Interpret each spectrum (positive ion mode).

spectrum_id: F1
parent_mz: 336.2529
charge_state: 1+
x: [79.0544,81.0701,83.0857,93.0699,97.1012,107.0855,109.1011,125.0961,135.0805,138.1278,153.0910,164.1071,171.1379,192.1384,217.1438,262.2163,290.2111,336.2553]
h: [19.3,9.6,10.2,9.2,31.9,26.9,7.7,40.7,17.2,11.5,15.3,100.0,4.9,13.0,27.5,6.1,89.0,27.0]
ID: The ion is C20H34NO3+. RT 13.3 min.
Annotated peaks: m/z 79.0544 C6H7+; m/z 81.0701 C6H9+; m/z 83.0857 C6H11+; m/z 93.0699 C7H9+; m/z 97.1012 C7H13+; m/z 107.0855 C8H11+; m/z 109.1011 C8H13+; m/z 125.0961 C8H13O+; m/z 135.0805 C9H11O+; m/z 138.1278 C9H16N+; m/z 153.0910 C9H13O2+; m/z 164.1071 C10H14NO+; m/z 171.1379 C10H19O2+; m/z 192.1384 C12H18NO+; m/z 262.2163 C17H28NO+ (loss of C3H6O2); m/z 290.2111 C18H28NO2+ (loss of C2H6O); m/z 336.2553 C20H34NO3+ (precursor)

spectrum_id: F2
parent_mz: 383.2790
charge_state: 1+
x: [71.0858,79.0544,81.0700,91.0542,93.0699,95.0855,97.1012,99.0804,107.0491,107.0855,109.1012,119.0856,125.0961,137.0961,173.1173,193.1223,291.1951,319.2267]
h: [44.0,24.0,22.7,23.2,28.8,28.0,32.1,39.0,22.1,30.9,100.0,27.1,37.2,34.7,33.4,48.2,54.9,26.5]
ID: The ion is C22H39O5+. Class: Fatty Acyls. RT 13.4 min.
Annotated peaks: m/z 71.0858 C5H11+; m/z 79.0544 C6H7+; m/z 81.0700 C6H9+; m/z 91.0542 C7H7+; m/z 93.0699 C7H9+; m/z 95.0855 C7H11+; m/z 97.1012 C7H13+; m/z 99.0804 C6H11O+; m/z 107.0491 C7H7O+; m/z 107.0855 C8H11+; m/z 109.1012 C8H13+; m/z 119.0856 C9H11+; m/z 125.0961 C8H13O+; m/z 137.0961 C9H13O+; m/z 173.1173 C9H17O3+; m/z 193.1223 C12H17O2+; m/z 319.2267 C20H31O3+ (loss of C2H8O2)

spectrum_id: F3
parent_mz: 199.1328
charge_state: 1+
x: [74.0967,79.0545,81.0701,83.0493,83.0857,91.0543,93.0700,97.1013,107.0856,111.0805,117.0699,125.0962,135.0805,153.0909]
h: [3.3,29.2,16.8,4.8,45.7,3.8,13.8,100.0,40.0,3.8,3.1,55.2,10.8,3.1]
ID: The ion is C11H19O3+. RT 13.4 min.
Chance of each structure for C11H20O4 [M+H-H2O]+: azelaic acid monoethyl ester, CCOC(=O)CCCCCCCC(=O)O, p=16%; not listed, p=84%
Annotated peaks: m/z 79.0545 C6H7+; m/z 81.0701 C6H9+; m/z 83.0493 C5H7O+; m/z 83.0857 C6H11+; m/z 93.0700 C7H9+; m/z 97.1013 C7H13+; m/z 107.0856 C8H11+ (loss of C3H8O3); m/z 125.0962 C8H13O+ (loss of C3H6O2); m/z 135.0805 C9H11O+ (loss of C2H8O2)

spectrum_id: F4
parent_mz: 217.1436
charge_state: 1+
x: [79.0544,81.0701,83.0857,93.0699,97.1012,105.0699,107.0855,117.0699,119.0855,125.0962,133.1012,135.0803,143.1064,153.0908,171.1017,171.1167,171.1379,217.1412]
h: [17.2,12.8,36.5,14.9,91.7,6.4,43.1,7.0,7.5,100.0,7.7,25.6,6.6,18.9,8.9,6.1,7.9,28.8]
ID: The ion is C11H21O4+. Class: Fatty Acyls. RT 13.4 min.
Annotated peaks: m/z 79.0544 C6H7+; m/z 81.0701 C6H9+; m/z 83.0857 C6H11+; m/z 93.0699 C7H9+; m/z 97.1012 C7H13+; m/z 105.0699 C8H9+; m/z 107.0855 C8H11+; m/z 117.0699 C9H9+; m/z 119.0855 C9H11+ (loss of C2H10O4); m/z 125.0962 C8H13O+ (loss of C3H8O3); m/z 133.1012 C10H13+ (loss of CH8O4); m/z 135.0803 C9H11O+ (loss of C2H10O3); m/z 143.1064 C8H15O2+ (loss of C3H6O2); m/z 153.0908 C9H13O2+ (loss of C2H8O2); m/z 171.1017 C9H15O3+ (loss of C2H6O); m/z 171.1379 C10H19O2+ (loss of CH2O2); m/z 217.1412 C11H21O4+ (precursor)

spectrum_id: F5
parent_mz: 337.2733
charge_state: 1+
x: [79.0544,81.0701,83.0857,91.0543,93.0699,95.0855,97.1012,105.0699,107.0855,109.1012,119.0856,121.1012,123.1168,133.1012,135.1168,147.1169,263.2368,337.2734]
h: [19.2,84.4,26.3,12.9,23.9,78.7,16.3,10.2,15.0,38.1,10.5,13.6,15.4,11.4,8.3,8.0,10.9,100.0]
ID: The ion is C21H37O3+. RT 13.4 min.
Annotated peaks: m/z 79.0544 C6H7+; m/z 81.0701 C6H9+; m/z 83.0857 C6H11+; m/z 91.0543 C7H7+; m/z 93.0699 C7H9+; m/z 95.0855 C7H11+; m/z 97.1012 C7H13+; m/z 105.0699 C8H9+; m/z 107.0855 C8H11+; m/z 109.1012 C8H13+; m/z 119.0856 C9H11+; m/z 121.1012 C9H13+; m/z 123.1168 C9H15+; m/z 133.1012 C10H13+; m/z 135.1168 C10H15+; m/z 147.1169 C11H15+; m/z 263.2368 C18H31O+ (loss of C3H6O2); m/z 337.2734 C21H37O3+ (precursor)

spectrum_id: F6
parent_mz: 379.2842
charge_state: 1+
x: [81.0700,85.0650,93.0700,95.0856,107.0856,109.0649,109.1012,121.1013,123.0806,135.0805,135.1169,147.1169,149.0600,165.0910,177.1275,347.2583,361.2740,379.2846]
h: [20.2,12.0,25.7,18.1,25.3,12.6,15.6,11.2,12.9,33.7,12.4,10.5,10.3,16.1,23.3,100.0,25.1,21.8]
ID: The ion is C23H39O4+. RT 13.5 min.
Annotated peaks: m/z 81.0700 C6H9+; m/z 85.0650 C5H9O+; m/z 93.0700 C7H9+; m/z 95.0856 C7H11+; m/z 107.0856 C8H11+; m/z 109.0649 C7H9O+; m/z 109.1012 C8H13+; m/z 121.1013 C9H13+; m/z 123.0806 C8H11O+; m/z 135.0805 C9H11O+; m/z 135.1169 C10H15+; m/z 147.1169 C11H15+; m/z 149.0600 C9H9O2+; m/z 165.0910 C10H13O2+; m/z 177.1275 C12H17O+; m/z 347.2583 C22H35O3+ (loss of CH4O); m/z 361.2740 C23H37O3+ (loss of H2O); m/z 379.2846 C23H39O4+ (precursor)

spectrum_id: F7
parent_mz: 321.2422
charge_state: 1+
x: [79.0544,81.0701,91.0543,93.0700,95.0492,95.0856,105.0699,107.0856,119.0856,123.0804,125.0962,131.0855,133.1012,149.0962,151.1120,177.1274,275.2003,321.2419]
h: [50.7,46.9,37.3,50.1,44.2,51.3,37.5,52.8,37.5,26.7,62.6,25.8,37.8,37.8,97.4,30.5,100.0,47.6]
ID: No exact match. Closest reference: FA 18:2;O3 ([M+H-2H2O]+ 293.2111), shifted by +28.0313 (+C2H4). (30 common, 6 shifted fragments) Ion formula C20H33O3+. Suggests C2H4 more (chain two carbons longer, or two methyls). Treat the relationship as a lead only. RT 13.6 min.
Annotated peaks: m/z 79.0544 C6H7+; m/z 81.0701 C6H9+; m/z 91.0543 C7H7+; m/z 93.0700 C7H9+; m/z 95.0492 C6H7O+; m/z 95.0856 C7H11+; m/z 105.0699 C8H9+; m/z 107.0856 C8H11+; m/z 119.0856 C9H11+; m/z 123.0804 C8H11O+; m/z 125.0962 C8H13O+; m/z 131.0855 C10H11+; m/z 133.1012 C10H13+; m/z 149.0962 C10H13O+; m/z 151.1120 C10H15O+; m/z 177.1274 C12H17O+; m/z 275.2003 C18H27O2+ (loss of C2H6O); m/z 321.2419 C20H33O3+ (precursor)

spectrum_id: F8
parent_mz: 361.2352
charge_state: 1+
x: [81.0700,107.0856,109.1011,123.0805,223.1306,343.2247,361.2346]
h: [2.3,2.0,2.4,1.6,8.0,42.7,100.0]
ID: Ion C20H34NaO4+, likely [M+Na]+ of C20H34O4; structure open. RT 13.6 min.
Annotated peaks: m/z 81.0700 C6H9+; m/z 107.0856 C8H11+; m/z 109.1011 C8H13+; m/z 223.1306 C11H20NaO3+; m/z 343.2247 C20H32NaO3+ (loss of H2O); m/z 361.2346 C20H34NaO4+ (precursor)

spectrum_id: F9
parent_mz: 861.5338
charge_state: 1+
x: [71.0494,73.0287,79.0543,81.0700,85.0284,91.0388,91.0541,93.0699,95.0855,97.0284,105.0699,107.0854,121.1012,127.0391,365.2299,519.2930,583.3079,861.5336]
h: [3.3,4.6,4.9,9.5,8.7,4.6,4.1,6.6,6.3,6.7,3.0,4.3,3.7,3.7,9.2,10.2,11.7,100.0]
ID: Ion C46H78NaO13+, likely [M+Na]+ of C46H78O13; structure open. RT 13.6 min.
Annotated peaks: m/z 71.0494 C4H7O+; m/z 73.0287 C3H5O2+; m/z 79.0543 C6H7+; m/z 81.0700 C6H9+; m/z 85.0284 C4H5O2+; m/z 91.0388 C3H7O3+; m/z 91.0541 C7H7+; m/z 93.0699 C7H9+; m/z 95.0855 C7H11+; m/z 97.0284 C5H5O2+; m/z 105.0699 C8H9+; m/z 107.0854 C8H11+; m/z 121.1012 C9H13+; m/z 127.0391 C6H7O3+; m/z 365.2299 C19H34NaO5+; m/z 583.3079 C28H48NaO11+; m/z 861.5336 C46H78NaO13+ (precursor)

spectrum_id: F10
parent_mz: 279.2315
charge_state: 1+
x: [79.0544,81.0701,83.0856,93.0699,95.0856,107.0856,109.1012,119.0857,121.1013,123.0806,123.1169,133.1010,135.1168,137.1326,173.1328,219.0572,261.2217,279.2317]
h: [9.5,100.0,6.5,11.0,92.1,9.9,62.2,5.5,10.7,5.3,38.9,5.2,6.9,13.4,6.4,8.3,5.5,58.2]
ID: C18H30O2, seen as [M+H]+: FA 18:3. Double-bond position and branching are not determined. Compound class: fatty acid. RT 13.6 min.
Annotated peaks: m/z 79.0544 C6H7+; m/z 81.0701 C6H9+; m/z 83.0856 C6H11+; m/z 93.0699 C7H9+; m/z 95.0856 C7H11+; m/z 107.0856 C8H11+; m/z 109.1012 C8H13+; m/z 119.0857 C9H11+; m/z 121.1013 C9H13+; m/z 123.0806 C8H11O+; m/z 123.1169 C9H15+; m/z 133.1010 C10H13+; m/z 135.1168 C10H15+; m/z 137.1326 C10H17+; m/z 261.2217 C18H29O+ (loss of H2O); m/z 279.2317 C18H31O2+ (precursor)

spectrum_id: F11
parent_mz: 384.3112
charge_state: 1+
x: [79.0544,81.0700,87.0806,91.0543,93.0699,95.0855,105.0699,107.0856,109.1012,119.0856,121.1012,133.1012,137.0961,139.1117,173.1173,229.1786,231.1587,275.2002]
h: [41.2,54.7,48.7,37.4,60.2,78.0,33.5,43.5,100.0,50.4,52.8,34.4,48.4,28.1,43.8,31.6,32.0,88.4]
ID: The ion is C22H42NO4+. This ion alone may not settle the call. RT 13.7 min.
Annotated peaks: m/z 79.0544 C6H7+; m/z 81.0700 C6H9+; m/z 87.0806 C5H11O+; m/z 91.0543 C7H7+; m/z 93.0699 C7H9+; m/z 95.0855 C7H11+; m/z 105.0699 C8H9+; m/z 107.0856 C8H11+; m/z 109.1012 C8H13+; m/z 119.0856 C9H11+; m/z 121.1012 C9H13+; m/z 133.1012 C10H13+; m/z 137.0961 C9H13O+; m/z 139.1117 C9H15O+; m/z 173.1173 C9H17O3+; m/z 231.1587 C12H23O4+

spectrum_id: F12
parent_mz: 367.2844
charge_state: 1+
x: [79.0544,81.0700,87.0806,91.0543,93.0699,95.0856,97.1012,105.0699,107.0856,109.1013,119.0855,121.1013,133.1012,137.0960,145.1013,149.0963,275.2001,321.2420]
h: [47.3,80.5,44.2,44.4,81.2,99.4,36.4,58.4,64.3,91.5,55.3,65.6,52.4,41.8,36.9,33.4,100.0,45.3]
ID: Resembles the [M+H-H2O]+ spectrum of FA 18:2;O3 (m/z 311.2217); the precursor differs by +C4H8. (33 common, 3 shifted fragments) Ion formula C22H39O4+. Reads as C4H8 more (longer chain). The link is tentative. RT 13.7 min.
Annotated peaks: m/z 79.0544 C6H7+; m/z 81.0700 C6H9+; m/z 91.0543 C7H7+; m/z 93.0699 C7H9+; m/z 95.0856 C7H11+; m/z 97.1012 C7H13+; m/z 105.0699 C8H9+; m/z 107.0856 C8H11+; m/z 109.1013 C8H13+; m/z 119.0855 C9H11+; m/z 121.1013 C9H13+; m/z 133.1012 C10H13+; m/z 137.0960 C9H13O+; m/z 145.1013 C11H13+; m/z 149.0963 C10H13O+

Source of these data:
Organism or sample type: Solanum lycopersicum
Mass spectrometer: Q Exactive
Study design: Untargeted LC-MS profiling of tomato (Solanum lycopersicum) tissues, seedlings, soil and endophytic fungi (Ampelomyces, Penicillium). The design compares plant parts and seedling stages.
Material: Stem
Method: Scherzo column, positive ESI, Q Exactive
Extract: methanol-water (1:1)
Study: Tomato Endophyte Positive Mode
Keywords: Tomato, Endophyte
MassIVE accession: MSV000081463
